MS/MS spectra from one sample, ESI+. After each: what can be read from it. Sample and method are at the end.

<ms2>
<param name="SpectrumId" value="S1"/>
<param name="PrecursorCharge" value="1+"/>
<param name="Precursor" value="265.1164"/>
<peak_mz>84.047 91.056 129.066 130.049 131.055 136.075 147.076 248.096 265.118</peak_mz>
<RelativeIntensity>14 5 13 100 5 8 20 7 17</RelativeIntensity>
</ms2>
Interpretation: The precursor loses C5H7NO3 (pyroglutamic acid) to 136.075. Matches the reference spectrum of Phenylacetylglutamine. Formula C13H16N2O4, ion [M+H]+, structure NC(=O)CCC(NC(=O)Cc1ccccc1)C(=O)O. Compound class: Organic acids and derivatives / Carboxylic acids and derivatives. RT 100 s.

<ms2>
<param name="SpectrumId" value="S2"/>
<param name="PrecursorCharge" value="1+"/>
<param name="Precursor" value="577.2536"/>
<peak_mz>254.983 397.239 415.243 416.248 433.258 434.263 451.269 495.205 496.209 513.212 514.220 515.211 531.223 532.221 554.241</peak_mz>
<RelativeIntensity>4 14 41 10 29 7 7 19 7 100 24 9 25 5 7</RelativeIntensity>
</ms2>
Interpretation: Level 4: C33H34F2N2O5 | [M+H]+. RT 297 s.

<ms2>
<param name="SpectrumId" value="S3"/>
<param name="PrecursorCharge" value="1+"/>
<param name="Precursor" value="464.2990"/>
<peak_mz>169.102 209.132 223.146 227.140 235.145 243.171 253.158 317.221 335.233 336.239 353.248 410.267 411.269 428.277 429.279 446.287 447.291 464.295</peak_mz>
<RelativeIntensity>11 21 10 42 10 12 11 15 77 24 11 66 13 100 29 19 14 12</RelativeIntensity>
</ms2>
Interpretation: Fragment formulas: 428.277 C26H38NO4+, 410.267 C26H36NO3+. C26H42NO6+; most likely C26H41NO6 as [M+H]+. No structure assigned. Class: Steroids and steroid derivatives. RT 246 s.
Ranked candidates for C26H41NO6 [M+H]+: 7-oxo-glycodeoxycholate, CC(CCC(=O)NCC(=O)O)C1CCC2C3C(=O)CC4CC(O)CCC4(C)C3CC(O)C12C: 0.44 | none of these: 0.56

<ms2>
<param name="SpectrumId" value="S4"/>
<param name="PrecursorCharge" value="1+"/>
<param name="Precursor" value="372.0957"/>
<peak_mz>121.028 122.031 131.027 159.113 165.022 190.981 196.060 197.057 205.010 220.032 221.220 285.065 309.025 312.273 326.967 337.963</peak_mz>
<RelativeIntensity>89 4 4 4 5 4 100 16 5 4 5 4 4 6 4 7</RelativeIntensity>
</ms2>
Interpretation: C15H18NO10+; most likely C15H17NO10 as [M+H]+. No structure assigned. RT 62 s.
Ranked candidates for C15H17NO10 [M+H]+: O=C(O)CNC(=O)c1ccccc1OC1OC(C(=O)O)C(O)C(O)C1O: 0.20 | O=C(O)CNC(=O)c1ccc(OC2OC(C(=O)O)C(O)C(O)C2O)cc1 (in silico): 0.07 | salicyluric beta-glucuronide, O=C(CNC(=O)c1ccccc1O)OC1OC(C(=O)O)C(O)C(O)C1O: 0.04 | none of these: 0.69

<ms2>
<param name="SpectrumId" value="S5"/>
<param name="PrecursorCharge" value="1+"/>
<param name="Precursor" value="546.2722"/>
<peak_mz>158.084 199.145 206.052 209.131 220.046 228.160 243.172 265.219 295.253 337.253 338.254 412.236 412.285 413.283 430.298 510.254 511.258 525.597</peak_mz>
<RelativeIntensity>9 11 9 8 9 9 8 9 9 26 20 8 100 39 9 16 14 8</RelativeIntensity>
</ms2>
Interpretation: Assigned ions: 510.254 C26H40NO7S+, 337.253 C24H33O+, 228.160 C12H22NO3+, 220.046 C7H10NO7+. C26H44NO9S+; most likely C26H43NO9S as [M+H]+. No structure assigned. Class: Steroids and steroid derivatives. RT 211 s.
Ranked candidates for C26H43NO9S [M+H]+: CC(CCC(=O)NCC(=O)O)C1CCC2C3C(O)CC4CC(OS(=O)(=O)O)CCC4(C)C3CC(O)C12C: 0.45 | CC(CCC(=O)NCC(=O)O)C1CCC2C3C(OS(=O)(=O)O)CC4CC(O)CCC4(C)C3CC(O)C12C: 0.09 | Cholane glycine derivative, CC(CCC(=O)NCC(=O)O)C1CCC2C3C(O)CC4CC(O)CCC4(C)C3CC(OS(=O)(=O)O)C12C: 0.04 | none of these: 0.42

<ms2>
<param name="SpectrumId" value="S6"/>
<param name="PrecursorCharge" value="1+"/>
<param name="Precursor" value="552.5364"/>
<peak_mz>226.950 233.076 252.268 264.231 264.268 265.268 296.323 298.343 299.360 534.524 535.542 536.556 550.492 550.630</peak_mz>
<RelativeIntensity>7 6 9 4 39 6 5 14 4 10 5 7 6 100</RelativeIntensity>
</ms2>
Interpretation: Peaks explained: 534.524 C35H68NO2+, 264.268 C18H34N+, 252.268 C17H34N+. ceramide; Cer 18:1;O2/17:0; C35H69NO3; [M+H]+. RT 604 s.

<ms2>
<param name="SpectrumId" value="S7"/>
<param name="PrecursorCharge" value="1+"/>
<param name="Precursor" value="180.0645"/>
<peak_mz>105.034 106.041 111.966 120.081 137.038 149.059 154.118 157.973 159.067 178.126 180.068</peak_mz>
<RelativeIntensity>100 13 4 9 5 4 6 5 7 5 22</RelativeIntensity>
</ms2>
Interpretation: Ion formula C9H10NO3+; adduct and structure open. Class: Benzene and substituted derivatives. RT 87 s.

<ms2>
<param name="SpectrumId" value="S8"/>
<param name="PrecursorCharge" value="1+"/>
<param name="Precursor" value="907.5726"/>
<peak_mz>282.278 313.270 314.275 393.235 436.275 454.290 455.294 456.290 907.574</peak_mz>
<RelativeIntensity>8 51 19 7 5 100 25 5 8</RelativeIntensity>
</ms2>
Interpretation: Ion formula C42H89N2O14P2+; adduct and structure open. Class: Glycerophospholipids. RT 354 s.

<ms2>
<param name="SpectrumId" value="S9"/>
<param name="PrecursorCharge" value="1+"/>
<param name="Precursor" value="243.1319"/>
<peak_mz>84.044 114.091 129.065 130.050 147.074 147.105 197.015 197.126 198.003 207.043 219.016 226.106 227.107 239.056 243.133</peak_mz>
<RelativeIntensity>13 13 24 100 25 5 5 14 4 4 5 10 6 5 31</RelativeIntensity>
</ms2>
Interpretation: Main product ions: 130.050 C5H8NO3+, 129.065 C5H9N2O2+, 114.091 C6H12NO+, 84.044 C4H6NO+. C11H19N2O4+; most likely C11H18N2O4 as [M+H]+. No structure assigned. Class: Carboxylic acids and derivatives. RT 112 s.

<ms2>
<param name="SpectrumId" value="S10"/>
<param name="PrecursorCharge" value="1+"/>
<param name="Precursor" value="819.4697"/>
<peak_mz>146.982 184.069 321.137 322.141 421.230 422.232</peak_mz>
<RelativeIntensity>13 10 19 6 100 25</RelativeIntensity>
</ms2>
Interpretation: Ion formula C36H78NaO14P2+; adduct and structure open. Class: Organic phosphoric acids and derivatives. RT 357 s.

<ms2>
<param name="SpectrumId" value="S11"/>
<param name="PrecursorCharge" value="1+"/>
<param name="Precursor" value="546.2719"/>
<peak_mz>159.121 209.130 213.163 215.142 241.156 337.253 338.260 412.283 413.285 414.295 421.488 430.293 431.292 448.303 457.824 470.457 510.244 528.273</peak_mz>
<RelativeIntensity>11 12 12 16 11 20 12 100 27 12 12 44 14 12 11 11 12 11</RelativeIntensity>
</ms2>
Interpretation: Assigned ions: 337.253 C24H33O+, 215.142 C15H19O+, 213.163 C16H21+. Ion formula C26H44NO9S+; adduct and structure open. Class: Steroids and steroid derivatives. RT 166 s.

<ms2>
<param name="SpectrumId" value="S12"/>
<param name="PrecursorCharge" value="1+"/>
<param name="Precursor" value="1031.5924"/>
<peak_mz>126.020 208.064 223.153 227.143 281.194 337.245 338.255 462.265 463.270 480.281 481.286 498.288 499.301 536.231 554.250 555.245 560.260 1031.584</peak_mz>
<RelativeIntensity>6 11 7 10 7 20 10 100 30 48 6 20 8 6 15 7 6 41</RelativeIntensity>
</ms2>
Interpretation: Ion formula C52H91N2O14S2+; adduct and structure open. Class: Steroids and steroid derivatives. This ion alone may not settle the call. RT 228 s.

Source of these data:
Source: Homo sapiens
Mass spectrometer: impact
Study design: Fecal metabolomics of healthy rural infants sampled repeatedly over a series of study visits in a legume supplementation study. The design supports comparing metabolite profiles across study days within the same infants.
Material: feces
Extract: ethanol-water (9:1)
Time: day 2
Method: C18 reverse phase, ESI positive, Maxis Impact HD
Clinical group: healthy
Project: Malawi Legume Study
Accession: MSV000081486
